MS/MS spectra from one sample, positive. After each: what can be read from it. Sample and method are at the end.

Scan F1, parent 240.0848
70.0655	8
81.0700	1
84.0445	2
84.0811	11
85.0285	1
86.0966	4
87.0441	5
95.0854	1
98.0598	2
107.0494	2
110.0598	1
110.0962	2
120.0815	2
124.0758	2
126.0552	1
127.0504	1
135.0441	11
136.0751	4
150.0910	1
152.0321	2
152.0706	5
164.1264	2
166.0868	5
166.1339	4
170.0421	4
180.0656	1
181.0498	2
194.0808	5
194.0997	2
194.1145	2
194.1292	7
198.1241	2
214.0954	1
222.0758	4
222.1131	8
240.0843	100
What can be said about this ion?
Likely formula C9H15NO5 ([M+Na]+, ion C9H15NNaO5+). This ion alone may not settle the call. (p = 0.93). Retention time: 8.1 min.
Annotated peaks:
70.0655 C4H8N+ (loss of C5H7NaO5)
81.0700 C6H9+ (loss of C3H6NNaO5)
84.0445 C4H6NO+ (loss of C5H9NaO4)
84.0811 C5H10N+ (loss of C4H5NaO5)
85.0285 C4H5O2+ (loss of C5H10NNaO3)
86.0966 C5H12N+ (loss of C4H3NaO5)
87.0441 C4H7O2+ (loss of C5H8NNaO3)
95.0854 C7H11+ (loss of C2H4NNaO5)
98.0598 C5H8NO+ (loss of C4H7NaO4)
107.0494 C7H7O+ (loss of C2H8NNaO4)
110.0598 C6H8NO+ (loss of C3H7NaO4)
110.0962 C7H12N+ (loss of C2H3NaO5)
120.0815 C8H10N+ (loss of CH5NaO5)
124.0758 C7H10NO+ (loss of C2H5NaO4)
126.0552 C6H8NO2+ (loss of C3H7NaO3)
135.0441 C8H7O2+ (loss of CH8NNaO3)
136.0751 C8H10NO+ (loss of CH5NaO4)
152.0321 C5H7NNaO3+ (loss of C4H8O2)
152.0706 C8H10NO2+ (loss of CH5NaO3)
166.0868 C9H12NO2+ (loss of H3NaO3)
170.0421 C5H9NNaO4+ (loss of C4H6O)
180.0656 C9H10NO3+ (loss of H5NaO2)
181.0498 C9H9O4+ (loss of H6NNaO)
240.0843 C9H15NNaO5+ precursor

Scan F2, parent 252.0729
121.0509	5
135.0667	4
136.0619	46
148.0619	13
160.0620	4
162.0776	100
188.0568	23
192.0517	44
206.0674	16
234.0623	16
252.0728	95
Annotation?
Composition C9H10N5O4+; not identified further. (p = 1.00). Retention time: 8.1 min.
Annotated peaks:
121.0509 C5H5N4+ (loss of C4H5NO4)
135.0667 C6H7N4+ (loss of C3H3NO4)
136.0619 C5H6N5+ (loss of C4H4O4)
148.0619 C6H6N5+ (loss of C3H4O4)
162.0776 C7H8N5+ (loss of C2H2O4)
188.0568 C8H6N5O+ (loss of CH2O2 + H2O)
192.0517 C7H6N5O2+ (loss of C2H4O2)
206.0674 C8H8N5O2+ (loss of CH2O2)
234.0623 C9H8N5O3+ (loss of H2O)
252.0728 C9H10N5O4+ precursor

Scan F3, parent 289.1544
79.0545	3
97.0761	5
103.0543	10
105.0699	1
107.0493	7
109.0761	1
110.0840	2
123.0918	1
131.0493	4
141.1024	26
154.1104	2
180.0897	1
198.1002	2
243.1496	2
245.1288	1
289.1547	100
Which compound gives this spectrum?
Composition C16H21N2O3+; not identified further. (p = 0.98). Retention time: 8.2 min.
Chance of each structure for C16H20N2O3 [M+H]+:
Cc1c[n+](C(Cc2ccccc2)C(=O)[O-])c(C)n1CCO (in silico) (0.11)
Cc1c(C)[n+](CCO)cn1C(Cc1ccccc1)C(=O)[O-] (in silico) (0.07)
none of these (0.82)
Annotated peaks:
79.0545 C6H7+
97.0761 C5H9N2+ (loss of C11H12O3)
103.0543 C8H7+ (loss of C8H14N2O3)
107.0493 C7H7O+ (loss of C9H14N2O2)
109.0761 C6H9N2+ (loss of C10H12O3)
131.0493 C9H7O+ (loss of C7H14N2O2)
141.1024 C7H13N2O+ (loss of C9H8O2)
243.1496 C15H19N2O+ (loss of CH2O2)
289.1547 C16H21N2O3+ precursor

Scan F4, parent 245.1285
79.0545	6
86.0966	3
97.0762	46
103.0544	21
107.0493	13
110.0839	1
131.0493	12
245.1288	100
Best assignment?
Composition C14H17N2O2+; not identified further. (p = 1.00). Retention time: 8.2 min.
Annotated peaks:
79.0545 C6H7+ (loss of C8H10N2O2)
86.0966 C5H12N+ (loss of C9H5NO2)
97.0762 C5H9N2+ (loss of C9H8O2)
103.0544 C8H7+ (loss of C6H10N2O2)
107.0493 C7H7O+ (loss of C7H10N2O)
131.0493 C9H7O+ (loss of C5H10N2O)
245.1288 C14H17N2O2+ precursor

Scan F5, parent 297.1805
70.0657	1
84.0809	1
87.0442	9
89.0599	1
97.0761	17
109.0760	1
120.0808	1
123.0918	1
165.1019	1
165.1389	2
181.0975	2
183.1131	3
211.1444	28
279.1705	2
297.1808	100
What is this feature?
Tentative composition C15H25N2O4+. (p = 0.59). Retention time: 8.2 min.
Annotated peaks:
70.0657 C4H8N+
84.0809 C5H10N+
87.0442 C4H7O2+
97.0761 C5H9N2+
109.0760 C6H9N2+ (loss of C9H16O4)
120.0808 C8H10N+ (loss of C7H15NO4)
165.1019 C9H13N2O+ (loss of C6H12O3)
165.1389 C10H17N2+ (loss of C5H8O4)
181.0975 C9H13N2O2+ (loss of C6H12O2)
183.1131 C9H15N2O2+ (loss of C6H10O2)
211.1444 C11H19N2O2+ (loss of C4H6O2)
279.1705 C15H23N2O3+ (loss of H2O)
297.1808 C15H25N2O4+ precursor

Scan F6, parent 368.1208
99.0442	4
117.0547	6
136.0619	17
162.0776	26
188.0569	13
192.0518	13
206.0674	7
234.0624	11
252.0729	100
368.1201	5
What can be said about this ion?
Likely formula C14H17N5O7 ([M+H]+, ion C14H18N5O7+). Class: Purine nucleosides. (p = 1.00). Retention time: 8.3 min.
Chance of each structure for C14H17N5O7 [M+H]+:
O=C(O)CC(Nc1ncnc2c1ncn2C1CC(O)C(CO)O1)C(=O)O (in silico) (0.21)
none of these (0.79)
Annotated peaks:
99.0442 C5H7O2+
117.0547 C5H9O3+
136.0619 C5H6N5+
162.0776 C7H8N5+
188.0569 C8H6N5O+ (loss of C6H12O6)
192.0518 C7H6N5O2+ (loss of C7H12O5)
206.0674 C8H8N5O2+ (loss of C6H10O5)
234.0624 C9H8N5O3+ (loss of C5H10O4)
252.0729 C9H10N5O4+ (loss of C5H8O3)
368.1201 C14H18N5O7+ precursor

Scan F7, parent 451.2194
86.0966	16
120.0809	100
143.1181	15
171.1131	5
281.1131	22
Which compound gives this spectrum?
Likely formula C21H30N4O7 ([M+H]+, ion C21H31N4O7+). (p = 0.99). Retention time: 8.3 min.
Annotated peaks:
86.0966 C5H12N+
120.0809 C8H10N+
143.1181 C7H15N2O+
171.1131 C8H15N2O2+
281.1131 C13H17N2O5+ (loss of C8H14N2O2)

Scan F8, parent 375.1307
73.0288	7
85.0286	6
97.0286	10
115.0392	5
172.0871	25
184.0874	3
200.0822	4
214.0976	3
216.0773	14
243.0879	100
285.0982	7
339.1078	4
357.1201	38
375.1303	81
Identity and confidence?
Likely formula C17H18N4O6 ([M+H]+, ion C17H19N4O6+). (p = 0.94). Retention time: 8.3 min.
Chance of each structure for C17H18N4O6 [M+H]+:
Cc1cc2nc3c(=O)[nH]c(=O)nc-3n(CC(O)C(O)C(=O)CO)c2cc1C (0.27)
Cc1cc2nc3c(=O)[nH]c(=O)nc-3n(CC3OC(O)C(O)C3O)c2cc1C (0.06)
none of these (0.67)
Annotated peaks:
73.0288 C3H5O2+
85.0286 C4H5O2+
97.0286 C5H5O2+
115.0392 C5H7O3+
172.0871 C10H10N3+
216.0773 C11H10N3O2+ (loss of C6H9NO4)
243.0879 C12H11N4O2+ (loss of C5H8O4)
285.0982 C14H13N4O3+ (loss of C3H6O3)
339.1078 C17H15N4O4+ (loss of 2 H2O)
357.1201 C17H17N4O5+ (loss of H2O)
375.1303 C17H19N4O6+ precursor

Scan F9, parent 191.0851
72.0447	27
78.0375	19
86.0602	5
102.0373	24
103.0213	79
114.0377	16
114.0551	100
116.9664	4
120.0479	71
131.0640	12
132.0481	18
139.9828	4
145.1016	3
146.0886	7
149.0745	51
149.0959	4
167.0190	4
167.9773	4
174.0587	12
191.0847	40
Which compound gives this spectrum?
Likely formula C7H14N2O2S ([M+H]+, ion C7H15N2O2S+). (p = 0.90). Retention time: 8.3 min.
Chance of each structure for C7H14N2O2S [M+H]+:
S-[2-(3-aminopropanoylamino)ethyl] ethanethioate, CC(=O)SCCNC(=O)CCN (0.38)
CC(=O)NCCC(=O)SCCN (in silico) (0.04)
none of these (0.58)
Annotated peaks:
72.0447 C3H6NO+ (loss of C4H9NOS)
78.0375 C2H8NS+ (loss of C5H7NO2)
86.0602 C4H8NO+ (loss of C3H7NOS)
102.0373 C4H8NS+ (loss of C3H7NO2)
103.0213 C4H7OS+ (loss of C3H8N2O)
114.0377 C5H8NS+ (loss of C2H7NO2)
114.0551 C5H8NO2+ (loss of C2H7NS)
120.0479 C4H10NOS+ (loss of C3H5NO)
131.0640 C5H11N2S+ (loss of C2H4O2)
132.0481 C5H10NOS+ (loss of C2H5NO)
149.0745 C5H13N2OS+ (loss of C2H2O)
174.0587 C7H12NO2S+ (loss of NH3)
191.0847 C7H15N2O2S+ precursor

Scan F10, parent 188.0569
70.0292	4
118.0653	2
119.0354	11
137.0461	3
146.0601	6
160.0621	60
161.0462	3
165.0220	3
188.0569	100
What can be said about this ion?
Composition C8H6N5O+; not identified further. (p = 0.92). Retention time: 8.4 min.
Annotated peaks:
119.0354 C5H3N4+ (loss of C3H3NO)
160.0621 C7H6N5+ (loss of CO)
161.0462 C7H5N4O+ (loss of HCN)
188.0569 C8H6N5O+ precursor

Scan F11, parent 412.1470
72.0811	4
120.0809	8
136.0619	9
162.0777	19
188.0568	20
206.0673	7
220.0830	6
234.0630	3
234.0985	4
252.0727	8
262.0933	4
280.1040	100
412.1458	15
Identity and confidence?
Likely formula C16H21N5O8 ([M+H]+, ion C16H22N5O8+). (p = 0.97). Retention time: 8.4 min.
Chance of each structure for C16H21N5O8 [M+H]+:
CCOC(=O)CC(Nc1ncnc2c1ncn2C1OC(CO)C(O)C1O)C(=O)O (in silico) (0.17)
CCOC(=O)C(CC(=O)O)Nc1ncnc2c1ncn2C1OC(CO)C(O)C1O (in silico) (0.05)
none of these (0.78)
Annotated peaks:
72.0811 C4H10N+
120.0809 C8H10N+
136.0619 C5H6N5+
162.0777 C7H8N5+
188.0568 C8H6N5O+
206.0673 C8H8N5O2+
220.0830 C9H10N5O2+ (loss of C7H12O6)
280.1040 C11H14N5O4+ (loss of C5H8O4)
412.1458 C16H22N5O8+ precursor

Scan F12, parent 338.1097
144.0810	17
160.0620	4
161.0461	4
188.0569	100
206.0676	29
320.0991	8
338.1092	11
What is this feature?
Likely formula C13H15N5O6 ([M+H]+, ion C13H16N5O6+). (p = 0.97). Retention time: 8.4 min.
Chance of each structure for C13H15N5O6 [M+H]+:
O=C(O)C=CNc1ncnc2c1ncn2C1OC(CO)C(O)C1O (in silico) (0.07)
Nc1nc(C=CC(=O)O)nc2c1ncn2C1OC(CO)C(O)C1O (in silico) (0.04)
none of these (0.89)
Annotated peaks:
144.0810 C10H10N+ (loss of C3H6N4O6)
160.0620 C7H6N5+ (loss of C6H10O6)
188.0569 C8H6N5O+ (loss of C5H10O5)
206.0676 C8H8N5O2+ (loss of C5H8O4)
320.0991 C13H14N5O5+ (loss of H2O)
338.1092 C13H16N5O6+ precursor

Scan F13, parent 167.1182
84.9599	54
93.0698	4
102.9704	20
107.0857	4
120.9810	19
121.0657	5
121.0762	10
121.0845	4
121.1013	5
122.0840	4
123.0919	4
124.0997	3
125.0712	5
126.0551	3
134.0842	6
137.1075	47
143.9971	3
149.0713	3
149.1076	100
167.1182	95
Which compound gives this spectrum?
Composition C9H15N2O+; not identified further. (p = 0.99). Retention time: 8.4 min.
Annotated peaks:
121.0657 C8H9O+ (loss of CH6N2)
121.0762 C7H9N2+ (loss of C2H6O)
125.0712 C6H9N2O+ (loss of C3H6)
137.1075 C8H13N2+ (loss of CH2O)
149.1076 C9H13N2+ (loss of H2O)
167.1182 C9H15N2O+ precursor

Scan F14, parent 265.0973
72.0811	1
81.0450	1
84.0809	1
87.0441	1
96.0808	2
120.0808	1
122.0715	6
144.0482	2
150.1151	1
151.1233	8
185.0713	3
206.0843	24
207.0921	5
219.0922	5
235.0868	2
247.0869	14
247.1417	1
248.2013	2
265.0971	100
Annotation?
Likely formula C16H12N2O2 ([M+H]+, ion C16H13N2O2+). (p = 0.93). Retention time: 8.4 min.
Chance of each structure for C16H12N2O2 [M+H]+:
[2-(9H-pyrido[3,4-b]indol-1-yl)furan-3-yl]methanol, OCc1ccoc1-c1nccc2c1[nH]c1ccccc12 (0.21)
Perlolyrine, OCc1ccc(-c2nccc3c2[nH]c2ccccc23)o1 (0.21)
OCc1ccc(-c2nccc3[nH]c4ccccc4c23)o1 (0.06)
none of these (0.52)
Annotated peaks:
81.0450 C4H5N2+ (loss of C12H8O2)
87.0441 C4H7O2+ (loss of C12H6N2)
185.0713 C11H9N2O+ (loss of C5H4O)
206.0843 C14H10N2+•
207.0921 C14H11N2+ (loss of C2H2O2)
219.0922 C15H11N2+ (loss of CH2O2)
235.0868 C15H11N2O+ (loss of CH2O)
247.0869 C16H11N2O+ (loss of H2O)
265.0971 C16H13N2O2+ precursor

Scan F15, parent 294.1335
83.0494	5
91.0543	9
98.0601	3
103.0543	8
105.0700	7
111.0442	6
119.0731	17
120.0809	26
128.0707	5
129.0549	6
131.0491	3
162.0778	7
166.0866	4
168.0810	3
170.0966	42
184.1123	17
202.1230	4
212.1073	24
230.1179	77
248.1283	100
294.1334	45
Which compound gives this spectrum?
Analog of 2-[[(1R)-1-carboxy-2-phenylethyl]amino]pentanedioic acid (O=C(O)CCC(NC(Cc1ccccc1)C(=O)O)C(=O)O); mass difference -1.9793, +CH2 -O. Likely C15H19NO5, observed as [M+H]+. The formula is firmer than the structure. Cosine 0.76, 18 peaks. Retention time: 8.4 min.
Annotated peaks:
83.0494 C5H7O+
91.0543 C7H7+
103.0543 C8H7+ (loss of C7H13NO5)
105.0700 C8H9+ (loss of C7H11NO5)
119.0731 C8H9N+•
120.0809 C8H10N+ (loss of C7H10O5)
128.0707 C6H10NO2+ (loss of C9H10O3)
129.0549 C6H9O3+ (loss of C9H11NO2)
131.0491 C9H7O+ (loss of C6H13NO4)
166.0866 C9H12NO2+ (loss of C6H8O3)
168.0810 C12H10N+ (loss of C3H10O5)
184.1123 C13H14N+ (loss of C2H6O5)
202.1230 C13H16NO+ (loss of C2H4O4)
212.1073 C14H14NO+ (loss of CH6O4)
230.1179 C14H16NO2+ (loss of CH2O2 + H2O)
248.1283 C14H18NO3+ (loss of CH2O2)
294.1334 C15H20NO5+ precursor

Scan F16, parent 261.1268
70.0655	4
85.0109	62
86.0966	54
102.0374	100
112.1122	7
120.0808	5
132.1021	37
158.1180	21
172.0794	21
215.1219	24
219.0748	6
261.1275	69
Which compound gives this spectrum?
Likely formula C11H20N2O3S ([M+H]+, ion C11H21N2O3S+). (p = 0.99). Retention time: 8.6 min.
Annotated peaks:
70.0655 C4H8N+ (loss of C7H13NO3S)
85.0109 C4H5S+ (loss of C7H16N2O3)
86.0966 C5H12N+ (loss of C6H9NO3S)
102.0374 C4H8NS+ (loss of C7H13NO3)
112.1122 C7H14N+ (loss of C4H7NO3S)
120.0808 C8H10N+ (loss of C3H11NO3S)
132.1021 C6H14NO2+ (loss of C5H7NOS)
158.1180 C8H16NO2+ (loss of C3H5NOS)
172.0794 C8H14NOS+ (loss of C3H7NO2)
215.1219 C10H19N2OS+ (loss of CH2O2)
261.1275 C11H21N2O3S+ precursor

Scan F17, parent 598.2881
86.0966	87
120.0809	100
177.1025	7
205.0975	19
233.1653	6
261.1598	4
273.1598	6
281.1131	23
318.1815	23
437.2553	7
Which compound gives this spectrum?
Likely formula C30H39N5O8 ([M+H]+, ion C30H40N5O8+). (p = 1.00). Retention time: 8.7 min.
Chance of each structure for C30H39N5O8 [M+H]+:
CC(C)CC(NC(=O)CNC(=O)C(N)Cc1ccccc1)C(=O)NC(Cc1ccccc1)C(=O)NC(CC(=O)O)C(=O)O (in silico) (0.17)
none of these (0.83)
Annotated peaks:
86.0966 C5H12N+
120.0809 C8H10N+
177.1025 C10H13N2O+
205.0975 C11H13N2O2+
233.1653 C14H21N2O+
261.1598 C15H21N2O2+
273.1598 C16H21N2O2+
281.1131 C13H17N2O5+
318.1815 C17H24N3O3+

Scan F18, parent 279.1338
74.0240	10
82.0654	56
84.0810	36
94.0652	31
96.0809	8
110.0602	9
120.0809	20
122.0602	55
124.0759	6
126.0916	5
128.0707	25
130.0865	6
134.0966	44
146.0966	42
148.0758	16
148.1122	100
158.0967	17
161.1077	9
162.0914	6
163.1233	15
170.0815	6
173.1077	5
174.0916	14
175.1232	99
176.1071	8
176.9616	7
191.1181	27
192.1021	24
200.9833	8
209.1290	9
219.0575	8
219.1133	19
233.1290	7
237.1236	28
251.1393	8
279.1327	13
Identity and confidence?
Tentative composition C14H19N2O4+. (p = 0.52). Retention time: 8.7 min.
Annotated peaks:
74.0240 C2H4NO2+
82.0654 C5H8N+ (loss of C9H11NO4)
84.0810 C5H10N+ (loss of C9H9NO4)
94.0652 C6H8N+ (loss of C8H11NO4)
96.0809 C6H10N+ (loss of C8H9NO4)
110.0602 C6H8NO+ (loss of C8H11NO3)
120.0809 C8H10N+ (loss of C6H9NO4)
122.0602 C7H8NO+ (loss of C7H11NO3)
124.0759 C7H10NO+ (loss of C7H9NO3)
126.0916 C7H12NO+ (loss of C7H7NO3)
128.0707 C6H10NO2+ (loss of C8H9NO2)
130.0865 C6H12NO2+ (loss of C8H7NO2)
134.0966 C9H12N+ (loss of C5H7NO4)
146.0966 C10H12N+ (loss of C4H7NO4)
148.0758 C9H10NO+ (loss of C5H9NO3)
148.1122 C10H14N+ (loss of C4H5NO4)
158.0967 C11H12N+ (loss of C3H7NO4)
161.1077 C10H13N2+ (loss of C4H6O4)
162.0914 C10H12NO+ (loss of C4H7NO3)
163.1233 C10H15N2+ (loss of C4H4O4)
170.0815 C8H12NO3+ (loss of C6H7NO)
173.1077 C11H13N2+ (loss of C3H6O4)
174.0916 C11H12NO+ (loss of C3H7NO3)
175.1232 C11H15N2+ (loss of C3H4O4)
176.1071 C11H14NO+ (loss of C3H5NO3)
191.1181 C11H15N2O+ (loss of C3H4O3)
192.1021 C11H14NO2+ (loss of C3H5NO2)
209.1290 C11H17N2O2+ (loss of C3H2O2)
219.1133 C12H15N2O2+ (loss of C2H4O2)
233.1290 C13H17N2O2+ (loss of CH2O2)
237.1236 C12H17N2O3+ (loss of C2H2O)
251.1393 C13H19N2O3+ (loss of CO)
279.1327 C14H19N2O4+ precursor

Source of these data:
Organism or sample type: Penicillium
Acquired on: Q Exactive
Extract: methanol-water (1:1)
Method: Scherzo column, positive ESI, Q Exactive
Material: fungal Mycelia
Time: 24 h
Study: Tomato Endophyte Positive Mode
MassIVE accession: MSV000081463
